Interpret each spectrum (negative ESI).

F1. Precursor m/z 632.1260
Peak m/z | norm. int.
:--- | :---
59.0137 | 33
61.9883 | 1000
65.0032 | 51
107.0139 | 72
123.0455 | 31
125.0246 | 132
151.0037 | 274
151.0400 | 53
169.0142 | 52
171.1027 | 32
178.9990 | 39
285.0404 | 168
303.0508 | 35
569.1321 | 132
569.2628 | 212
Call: The ion is best explained as C28H26NO16-. Energy setting: 27.5.
Peaks: m/z 65.0032 C4HO-; m/z 125.0246 C6H5O3-; m/z 151.0400 C8H7O3-; m/z 169.0142 C7H5O5-; m/z 285.0404 C15H9O6-

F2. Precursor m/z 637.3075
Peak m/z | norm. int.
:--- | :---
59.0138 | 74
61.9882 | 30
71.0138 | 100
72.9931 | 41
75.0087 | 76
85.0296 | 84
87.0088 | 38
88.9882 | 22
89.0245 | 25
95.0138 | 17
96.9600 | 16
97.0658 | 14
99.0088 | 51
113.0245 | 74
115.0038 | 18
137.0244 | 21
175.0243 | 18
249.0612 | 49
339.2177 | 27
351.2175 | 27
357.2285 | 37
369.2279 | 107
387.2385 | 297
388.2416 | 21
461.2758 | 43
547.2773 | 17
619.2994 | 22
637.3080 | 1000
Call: Best ion formula, uncertain: C29H49O15-. (p = 0.87). Energy setting: 27.5.
Peaks: m/z 59.0138 C2H3O2-; m/z 71.0138 C3H3O2-; m/z 72.9931 C2HO3-; m/z 75.0087 C2H3O3-; m/z 85.0296 C4H5O2-; m/z 87.0088 C3H3O3-; m/z 88.9882 C2HO4-; m/z 89.0245 C3H5O3-; m/z 95.0138 C5H3O2-; m/z 97.0658 C6H9O-; m/z 99.0088 C4H3O3-; m/z 113.0245 C5H5O3-; m/z 115.0038 C4H3O4-; m/z 137.0244 C7H5O3-; m/z 175.0243 C6H7O6-; m/z 249.0612 C9H13O8-; m/z 339.2177 C19H31O5-; m/z 351.2175 C20H31O5-; m/z 357.2285 C19H33O6-; m/z 369.2279 C20H33O6-; m/z 387.2385 C20H35O7-; m/z 461.2758 C23H41O9-; m/z 547.2773 C26H43O12- loss of C3H6O3; m/z 619.2994 C29H47O14- loss of H2O; m/z 637.3080 precursor

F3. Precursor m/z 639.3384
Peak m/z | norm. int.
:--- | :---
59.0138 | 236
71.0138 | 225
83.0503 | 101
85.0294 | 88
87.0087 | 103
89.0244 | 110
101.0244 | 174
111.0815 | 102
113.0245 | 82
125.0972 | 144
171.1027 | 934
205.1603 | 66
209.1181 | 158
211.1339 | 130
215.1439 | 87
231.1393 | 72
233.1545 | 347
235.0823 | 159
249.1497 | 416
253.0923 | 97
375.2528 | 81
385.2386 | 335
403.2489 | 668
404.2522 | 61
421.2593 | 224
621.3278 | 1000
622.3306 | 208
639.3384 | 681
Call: Best ion formula, uncertain: C33H51O12-. (p = 0.63). Energy setting: 27.5.
Peaks: m/z 59.0138 C2H3O2-; m/z 71.0138 C3H3O2-; m/z 83.0503 C5H7O-; m/z 85.0294 C4H5O2-; m/z 87.0087 C3H3O3-; m/z 89.0244 C3H5O3-; m/z 101.0244 C4H5O3-; m/z 111.0815 C7H11O-; m/z 113.0245 C5H5O3-; m/z 125.0972 C8H13O-; m/z 171.1027 C9H15O3-; m/z 205.1603 C14H21O-; m/z 209.1181 C12H17O3-; m/z 211.1339 C12H19O3-; m/z 215.1439 C15H19O-; m/z 231.1393 C15H19O2-; m/z 233.1545 C15H21O2-; m/z 235.0823 C9H15O7-; m/z 249.1497 C15H21O3-; m/z 253.0923 C9H17O8-; m/z 385.2386 C24H33O4-; m/z 403.2489 C24H35O5-; m/z 421.2593 C24H37O6-; m/z 621.3278 C33H49O11- loss of H2O; m/z 639.3384 precursor

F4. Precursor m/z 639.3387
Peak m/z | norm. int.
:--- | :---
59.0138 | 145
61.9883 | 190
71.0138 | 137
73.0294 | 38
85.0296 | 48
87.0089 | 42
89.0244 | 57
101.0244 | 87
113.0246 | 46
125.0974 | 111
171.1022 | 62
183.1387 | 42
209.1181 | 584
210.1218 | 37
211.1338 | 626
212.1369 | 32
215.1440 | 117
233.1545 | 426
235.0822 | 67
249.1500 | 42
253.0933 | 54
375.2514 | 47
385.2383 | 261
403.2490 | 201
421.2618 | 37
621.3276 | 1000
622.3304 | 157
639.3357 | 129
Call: Best ion formula, uncertain: C33H51O12-. (p = 0.63). Energy setting: 27.5.
Peaks: m/z 59.0138 C2H3O2-; m/z 71.0138 C3H3O2-; m/z 85.0296 C4H5O2-; m/z 87.0089 C3H3O3-; m/z 89.0244 C3H5O3-; m/z 101.0244 C4H5O3-; m/z 113.0246 C5H5O3-; m/z 125.0974 C8H13O-; m/z 171.1022 C9H15O3-; m/z 183.1387 C11H19O2-; m/z 209.1181 C12H17O3-; m/z 211.1338 C12H19O3-; m/z 215.1440 C15H19O-; m/z 233.1545 C15H21O2-; m/z 235.0822 C9H15O7-; m/z 249.1500 C15H21O3-; m/z 253.0933 C9H17O8-; m/z 385.2383 C24H33O4-; m/z 403.2490 C24H35O5-; m/z 621.3276 C33H49O11- loss of H2O; m/z 639.3357 precursor

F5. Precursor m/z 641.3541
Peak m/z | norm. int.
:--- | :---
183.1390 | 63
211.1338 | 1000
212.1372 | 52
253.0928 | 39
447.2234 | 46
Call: Precursor ion composition C33H53O12-; no structure assigned. Energy setting: 27.5.
Peaks: m/z 183.1390 C11H19O2-; m/z 211.1338 C12H19O3-; m/z 447.2234 C21H35O10-

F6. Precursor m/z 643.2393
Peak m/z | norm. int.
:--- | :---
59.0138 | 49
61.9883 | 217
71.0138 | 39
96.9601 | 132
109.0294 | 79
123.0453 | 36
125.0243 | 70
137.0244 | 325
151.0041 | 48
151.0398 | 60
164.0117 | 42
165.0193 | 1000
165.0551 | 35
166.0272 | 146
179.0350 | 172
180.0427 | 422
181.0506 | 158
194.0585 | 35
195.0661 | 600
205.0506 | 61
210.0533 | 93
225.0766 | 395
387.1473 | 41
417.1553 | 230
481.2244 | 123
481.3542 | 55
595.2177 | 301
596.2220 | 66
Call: The ion is C33H39O13-. Class: Furanoid lignans. (p = 0.99). Energy setting: 27.5.
Peaks: m/z 59.0138 C2H3O2-; m/z 109.0294 C6H5O2-; m/z 125.0243 C6H5O3-; m/z 137.0244 C7H5O3-; m/z 151.0398 C8H7O3-; m/z 165.0193 C8H5O4-; m/z 166.0272 C8H6O4-•; m/z 179.0350 C9H7O4-; m/z 180.0427 C9H8O4-•; m/z 181.0506 C9H9O4-; m/z 195.0661 C10H11O4-; m/z 205.0506 C11H9O4-; m/z 225.0766 C11H13O5-; m/z 417.1553 C22H25O8-; m/z 481.2244 C28H33O7-; m/z 595.2177 C32H35O11- loss of CH4O2

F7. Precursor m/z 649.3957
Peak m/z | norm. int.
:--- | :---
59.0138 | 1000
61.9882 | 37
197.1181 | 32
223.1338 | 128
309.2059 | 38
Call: The ion is C36H57O10-. (p = 0.97). Energy setting: 27.5.
Peaks: m/z 59.0138 C2H3O2-; m/z 223.1338 C13H19O3-

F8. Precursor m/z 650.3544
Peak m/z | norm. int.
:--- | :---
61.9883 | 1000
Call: The ion is C34H52NO11-. (p = 0.94). Energy setting: 27.5.

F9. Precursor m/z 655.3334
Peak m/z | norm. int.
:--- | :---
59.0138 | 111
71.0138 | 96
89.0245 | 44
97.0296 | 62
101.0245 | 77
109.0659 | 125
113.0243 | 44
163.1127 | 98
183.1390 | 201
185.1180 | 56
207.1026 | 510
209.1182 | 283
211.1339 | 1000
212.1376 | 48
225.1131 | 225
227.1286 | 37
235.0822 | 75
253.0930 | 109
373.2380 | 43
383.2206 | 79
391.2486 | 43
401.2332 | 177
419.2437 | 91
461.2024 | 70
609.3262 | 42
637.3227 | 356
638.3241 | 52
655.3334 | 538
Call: Likely formula C33H52O13 ([M-H]-, ion C33H51O13-). (p = 0.81). Energy setting: 27.5.
Peaks: m/z 59.0138 C2H3O2-; m/z 71.0138 C3H3O2-; m/z 89.0245 C3H5O3-; m/z 97.0296 C5H5O2-; m/z 101.0245 C4H5O3-; m/z 109.0659 C7H9O-; m/z 113.0243 C5H5O3-; m/z 163.1127 C11H15O-; m/z 183.1390 C11H19O2-; m/z 185.1180 C10H17O3-; m/z 207.1026 C12H15O3-; m/z 209.1182 C12H17O3-; m/z 211.1339 C12H19O3-; m/z 225.1131 C12H17O4-; m/z 235.0822 C9H15O7-; m/z 253.0930 C9H17O8-; m/z 373.2380 C23H33O4-; m/z 391.2486 C23H35O5-; m/z 401.2332 C24H33O5-; m/z 419.2437 C24H35O6-; m/z 461.2024 C21H33O11-; m/z 637.3227 C33H49O12- loss of H2O; m/z 655.3334 precursor

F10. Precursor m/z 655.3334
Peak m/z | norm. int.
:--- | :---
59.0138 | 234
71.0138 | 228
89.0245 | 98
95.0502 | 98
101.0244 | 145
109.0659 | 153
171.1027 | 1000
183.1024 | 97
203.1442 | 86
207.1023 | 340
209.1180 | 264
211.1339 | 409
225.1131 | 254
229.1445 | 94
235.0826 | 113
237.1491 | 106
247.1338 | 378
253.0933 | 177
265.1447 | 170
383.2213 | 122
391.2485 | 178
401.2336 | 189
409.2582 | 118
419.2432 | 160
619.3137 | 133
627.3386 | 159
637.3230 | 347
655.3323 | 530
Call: Likely formula C33H52O13 ([M-H]-, ion C33H51O13-). (p = 0.82). Energy setting: 27.5.
Peaks: m/z 59.0138 C2H3O2-; m/z 71.0138 C3H3O2-; m/z 89.0245 C3H5O3-; m/z 95.0502 C6H7O-; m/z 101.0244 C4H5O3-; m/z 109.0659 C7H9O-; m/z 171.1027 C9H15O3-; m/z 183.1024 C10H15O3-; m/z 203.1442 C14H19O-; m/z 207.1023 C12H15O3-; m/z 209.1180 C12H17O3-; m/z 211.1339 C12H19O3-; m/z 225.1131 C12H17O4-; m/z 229.1445 C12H21O4-; m/z 235.0826 C9H15O7-; m/z 237.1491 C14H21O3-; m/z 247.1338 C15H19O3-; m/z 253.0933 C9H17O8-; m/z 265.1447 C15H21O4-; m/z 391.2485 C23H35O5-; m/z 401.2336 C24H33O5-; m/z 419.2432 C24H35O6-; m/z 619.3137 C33H47O11- loss of 2 H2O; m/z 627.3386 C32H51O12- loss of CO; m/z 637.3230 C33H49O12- loss of H2O; m/z 655.3323 precursor

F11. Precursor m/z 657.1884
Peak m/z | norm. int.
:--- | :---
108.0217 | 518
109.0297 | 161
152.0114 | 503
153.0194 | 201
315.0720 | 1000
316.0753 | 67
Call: Formula only (level 4): ion C25H37O20-; adduct uncertain. Energy setting: 27.5.
Peaks: m/z 108.0217 C6H4O2-•; m/z 109.0297 C6H5O2-; m/z 152.0114 C7H4O4-•; m/z 153.0194 C7H5O4-; m/z 315.0720 C13H15O9-

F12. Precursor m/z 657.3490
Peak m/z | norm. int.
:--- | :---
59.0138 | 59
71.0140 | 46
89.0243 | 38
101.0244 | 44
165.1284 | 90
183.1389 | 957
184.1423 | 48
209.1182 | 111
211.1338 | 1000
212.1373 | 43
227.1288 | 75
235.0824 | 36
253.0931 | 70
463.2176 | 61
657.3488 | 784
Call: Likely formula C33H54O13 ([M-H]-, ion C33H53O13-). (p = 0.96). Energy setting: 27.5.
Peaks: m/z 59.0138 C2H3O2-; m/z 71.0140 C3H3O2-; m/z 101.0244 C4H5O3-; m/z 165.1284 C11H17O-; m/z 183.1389 C11H19O2-; m/z 209.1182 C12H17O3-; m/z 211.1338 C12H19O3-; m/z 227.1288 C12H19O4-; m/z 253.0931 C9H17O8-; m/z 463.2176 C21H35O11-; m/z 657.3488 precursor

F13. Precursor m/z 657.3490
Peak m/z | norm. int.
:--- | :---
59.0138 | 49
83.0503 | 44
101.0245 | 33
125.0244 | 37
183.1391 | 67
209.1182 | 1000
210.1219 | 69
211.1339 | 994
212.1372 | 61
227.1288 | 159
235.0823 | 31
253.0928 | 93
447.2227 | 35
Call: Best ion formula, uncertain: C33H53O13-. (p = 0.83). Energy setting: 27.5.
Peaks: m/z 59.0138 C2H3O2-; m/z 83.0503 C5H7O-; m/z 183.1391 C11H19O2-; m/z 209.1182 C12H17O3-; m/z 211.1339 C12H19O3-; m/z 227.1288 C12H19O4-; m/z 253.0928 C9H17O8-

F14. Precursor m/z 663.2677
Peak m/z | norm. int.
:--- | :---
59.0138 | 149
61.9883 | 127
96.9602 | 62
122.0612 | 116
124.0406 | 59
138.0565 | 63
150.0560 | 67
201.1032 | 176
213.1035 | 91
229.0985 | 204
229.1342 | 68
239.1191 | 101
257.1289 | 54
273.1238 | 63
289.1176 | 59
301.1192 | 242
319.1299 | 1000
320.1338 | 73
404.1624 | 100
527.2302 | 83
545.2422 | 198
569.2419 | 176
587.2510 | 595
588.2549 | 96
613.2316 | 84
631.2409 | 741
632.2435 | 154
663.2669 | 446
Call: The ion is C34H39N4O10-. (p = 0.93). Energy setting: 27.5.
Peaks: m/z 59.0138 C2H3O2-; m/z 122.0612 C7H8NO-; m/z 124.0406 C6H6NO2-; m/z 138.0565 C7H8NO2-; m/z 150.0560 C8H8NO2-; m/z 201.1032 C12H13N2O-; m/z 213.1035 C13H13N2O-; m/z 229.0985 C13H13N2O2-; m/z 229.1342 C14H17N2O-; m/z 239.1191 C15H15N2O-; m/z 301.1192 C16H17N2O4-; m/z 319.1299 C16H19N2O5-; m/z 404.1624 C23H22N3O4-; m/z 545.2422 C30H33N4O6-; m/z 587.2510 C32H35N4O7- loss of C2H4O3; m/z 613.2316 C33H33N4O8- loss of CH6O2; m/z 631.2409 C33H35N4O9- loss of CH4O; m/z 663.2669 precursor

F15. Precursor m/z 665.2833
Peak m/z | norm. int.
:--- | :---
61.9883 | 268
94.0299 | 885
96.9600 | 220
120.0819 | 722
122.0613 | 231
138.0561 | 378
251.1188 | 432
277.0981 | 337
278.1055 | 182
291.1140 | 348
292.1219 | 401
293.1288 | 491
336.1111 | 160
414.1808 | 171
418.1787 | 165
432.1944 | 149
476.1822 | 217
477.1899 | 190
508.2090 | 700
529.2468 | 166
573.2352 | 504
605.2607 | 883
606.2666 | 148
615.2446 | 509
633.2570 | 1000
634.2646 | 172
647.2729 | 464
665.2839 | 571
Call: Precursor ion composition C35H42FN4O6S-; no structure assigned. Energy setting: 27.5.
Peaks: m/z 94.0299 C5H4NO-; m/z 96.9600 HO4S-; m/z 120.0819 C8H10N-; m/z 122.0613 C7H8NO-; m/z 138.0561 C7H8NO2-; m/z 278.1055 C11H17FNO6-; m/z 293.1288 C10H21N4O4S-; m/z 414.1808 C22H26N2O6-•; m/z 508.2090 C28H31FN3O3S-; m/z 605.2607 C33H38FN4O4S- loss of C2H4O2; m/z 615.2446 C34H36FN4O4S- loss of CH6O2; m/z 633.2570 C34H38FN4O5S- loss of CH4O; m/z 634.2646 C34H39FN4O5S-•; m/z 647.2729 C35H40FN4O5S- loss of H2O; m/z 665.2839 precursor

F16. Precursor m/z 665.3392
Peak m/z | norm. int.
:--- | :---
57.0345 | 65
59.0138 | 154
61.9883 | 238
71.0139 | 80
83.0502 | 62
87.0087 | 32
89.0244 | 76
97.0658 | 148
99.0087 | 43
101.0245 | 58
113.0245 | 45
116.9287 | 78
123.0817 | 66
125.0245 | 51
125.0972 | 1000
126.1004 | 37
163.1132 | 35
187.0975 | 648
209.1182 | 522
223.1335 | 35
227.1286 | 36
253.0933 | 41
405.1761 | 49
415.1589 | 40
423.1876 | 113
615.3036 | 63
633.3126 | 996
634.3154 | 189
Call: The ion is C31H53O15-. (p = 0.99). Energy setting: 27.5.
Peaks: m/z 57.0345 C3H5O-; m/z 59.0138 C2H3O2-; m/z 71.0139 C3H3O2-; m/z 83.0502 C5H7O-; m/z 89.0244 C3H5O3-; m/z 97.0658 C6H9O-; m/z 99.0087 C4H3O3-; m/z 101.0245 C4H5O3-; m/z 113.0245 C5H5O3-; m/z 123.0817 C8H11O-; m/z 125.0245 C6H5O3-; m/z 125.0972 C8H13O-; m/z 187.0975 C9H15O4-; m/z 209.1182 C12H17O3-; m/z 253.0933 C9H17O8-; m/z 405.1761 C18H29O10-; m/z 423.1876 C18H31O11-; m/z 615.3036 C30H47O13- loss of CH6O2; m/z 633.3126 C30H49O14- loss of CH4O

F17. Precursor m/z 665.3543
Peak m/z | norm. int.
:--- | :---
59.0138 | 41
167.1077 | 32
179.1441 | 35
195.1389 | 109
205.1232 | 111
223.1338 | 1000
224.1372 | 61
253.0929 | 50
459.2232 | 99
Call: Best ion formula, uncertain: C35H53O12-. (p = 0.51). Energy setting: 27.5.
Peaks: m/z 59.0138 C2H3O2-; m/z 195.1389 C12H19O2-; m/z 205.1232 C13H17O2-; m/z 223.1338 C13H19O3-; m/z 253.0929 C9H17O8-; m/z 459.2232 C22H35O10-

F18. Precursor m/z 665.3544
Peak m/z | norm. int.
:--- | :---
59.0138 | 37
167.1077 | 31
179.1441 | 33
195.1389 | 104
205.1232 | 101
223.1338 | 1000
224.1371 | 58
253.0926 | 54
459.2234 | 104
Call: Best ion formula, uncertain: C35H53O12-. (p = 0.51). Energy setting: 27.5.
Peaks: m/z 195.1389 C12H19O2-; m/z 205.1232 C13H17O2-; m/z 223.1338 C13H19O3-; m/z 253.0926 C9H17O8-; m/z 459.2234 C22H35O10-

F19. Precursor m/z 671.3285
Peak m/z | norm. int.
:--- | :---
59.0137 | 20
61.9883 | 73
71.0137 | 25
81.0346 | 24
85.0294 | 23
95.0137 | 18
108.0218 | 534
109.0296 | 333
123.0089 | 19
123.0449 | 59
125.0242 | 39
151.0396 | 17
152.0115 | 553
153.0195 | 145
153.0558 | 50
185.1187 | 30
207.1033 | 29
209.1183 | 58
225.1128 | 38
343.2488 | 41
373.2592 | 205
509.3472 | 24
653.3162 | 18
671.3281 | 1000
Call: Precursor ion composition C33H51O14-; no structure assigned. Energy setting: 27.5.
Peaks: m/z 71.0137 C3H3O2-; m/z 81.0346 C5H5O-; m/z 85.0294 C4H5O2-; m/z 108.0218 C6H4O2-•; m/z 109.0296 C6H5O2-; m/z 123.0449 C7H7O2-; m/z 125.0242 C6H5O3-; m/z 152.0115 C7H4O4-•; m/z 153.0195 C7H5O4-; m/z 153.0558 C8H9O3-; m/z 185.1187 C10H17O3-; m/z 207.1033 C12H15O3-; m/z 209.1183 C12H17O3-; m/z 225.1128 C12H17O4-; m/z 343.2488 C19H35O5-; m/z 373.2592 C20H37O6-; m/z 671.3281 precursor

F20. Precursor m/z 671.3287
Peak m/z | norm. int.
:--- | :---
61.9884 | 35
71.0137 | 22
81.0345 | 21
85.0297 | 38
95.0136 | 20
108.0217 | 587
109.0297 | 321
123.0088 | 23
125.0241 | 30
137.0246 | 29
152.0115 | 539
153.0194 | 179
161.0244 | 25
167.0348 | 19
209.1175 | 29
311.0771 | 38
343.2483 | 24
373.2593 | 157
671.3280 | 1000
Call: Best formula C33H52O14 as [M-H]-; not identified further. Energy setting: 27.5.
Peaks: m/z 85.0297 C4H5O2-; m/z 108.0217 C6H4O2-•; m/z 109.0297 C6H5O2-; m/z 125.0241 C6H5O3-; m/z 137.0246 C7H5O3-; m/z 152.0115 C7H4O4-•; m/z 153.0194 C7H5O4-; m/z 161.0244 C9H5O3-; m/z 311.0771 C14H15O8-; m/z 343.2483 C19H35O5-; m/z 373.2593 C20H37O6-; m/z 671.3280 precursor

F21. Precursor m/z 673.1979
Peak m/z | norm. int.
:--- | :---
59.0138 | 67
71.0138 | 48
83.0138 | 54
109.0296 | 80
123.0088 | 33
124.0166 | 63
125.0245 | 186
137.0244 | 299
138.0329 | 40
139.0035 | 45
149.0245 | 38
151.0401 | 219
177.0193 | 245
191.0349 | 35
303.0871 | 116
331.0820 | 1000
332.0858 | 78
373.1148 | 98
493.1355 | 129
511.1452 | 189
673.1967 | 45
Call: Likely formula C29H38O18 ([M-H]-, ion C29H37O18-). (p = 0.99). Energy setting: 27.5.
Peaks: m/z 59.0138 C2H3O2-; m/z 71.0138 C3H3O2-; m/z 83.0138 C4H3O2-; m/z 109.0296 C6H5O2-; m/z 125.0245 C6H5O3-; m/z 137.0244 C7H5O3-; m/z 151.0401 C8H7O3-; m/z 177.0193 C9H5O4-; m/z 303.0871 C16H15O6-; m/z 331.0820 C17H15O7-; m/z 373.1148 C16H21O10-; m/z 493.1355 C23H25O12-; m/z 511.1452 C23H27O13-; m/z 673.1967 precursor

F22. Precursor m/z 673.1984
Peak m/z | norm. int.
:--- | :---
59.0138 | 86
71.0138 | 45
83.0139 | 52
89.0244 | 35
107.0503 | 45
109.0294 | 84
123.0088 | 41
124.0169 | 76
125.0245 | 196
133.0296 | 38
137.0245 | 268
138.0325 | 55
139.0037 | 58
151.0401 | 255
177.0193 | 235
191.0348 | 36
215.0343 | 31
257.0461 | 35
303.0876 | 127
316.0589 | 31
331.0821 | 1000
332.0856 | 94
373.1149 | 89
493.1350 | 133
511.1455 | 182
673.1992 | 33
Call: Likely formula C29H38O18 ([M-H]-, ion C29H37O18-). (p = 0.99). Energy setting: 27.5.
Peaks: m/z 59.0138 C2H3O2-; m/z 71.0138 C3H3O2-; m/z 83.0139 C4H3O2-; m/z 107.0503 C7H7O-; m/z 109.0294 C6H5O2-; m/z 125.0245 C6H5O3-; m/z 137.0245 C7H5O3-; m/z 151.0401 C8H7O3-; m/z 177.0193 C9H5O4-; m/z 303.0876 C16H15O6-; m/z 331.0821 C17H15O7-; m/z 373.1149 C16H21O10-; m/z 493.1350 C23H25O12-; m/z 511.1455 C23H27O13-; m/z 673.1992 precursor

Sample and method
Species named by the depositors: Saraca dives
MS platform: Q Exactive
Title: Reference metabolome of Saraca dives, several tissues, redundant spectra removed
